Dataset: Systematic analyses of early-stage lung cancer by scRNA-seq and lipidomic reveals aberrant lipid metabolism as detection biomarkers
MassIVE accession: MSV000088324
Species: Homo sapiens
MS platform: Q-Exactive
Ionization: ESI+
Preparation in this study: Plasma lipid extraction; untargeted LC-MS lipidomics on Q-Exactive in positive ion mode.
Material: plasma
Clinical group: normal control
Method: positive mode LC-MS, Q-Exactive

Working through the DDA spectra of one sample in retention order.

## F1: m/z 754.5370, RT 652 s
59.0612 3%, 60.0817 4%, 86.0972 16% "C5H12N+", 91.9319 3%, 102.1283 8% "C6H16N+", 125.0003 11% "C2H6O4P+", 184.0739 100%, 185.0769 3%, 754.5405 9% "precursor"
Assignment: Lipid: PC 34:4 (C42H76NO8P, [M+H]+).

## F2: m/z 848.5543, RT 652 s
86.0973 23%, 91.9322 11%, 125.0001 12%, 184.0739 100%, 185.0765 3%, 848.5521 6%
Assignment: Unassigned.

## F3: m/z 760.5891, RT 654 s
60.0817 3%, 73.0293 7% "C3H5O2+", 73.0475 3%, 86.0971 15% "C5H12N+", 91.0581 12%, 91.9309 14%, 125.0003 9% "C2H6O4P+", 167.0563 6%, 184.0739 100%, 185.0772 9%, 299.0632 3%, 301.0619 3%, 359.0282 2%, 760.5789 9%
Assignment: [M+H]+ of PC 34:1, C42H82NO8P (rule-based lipid annotation).
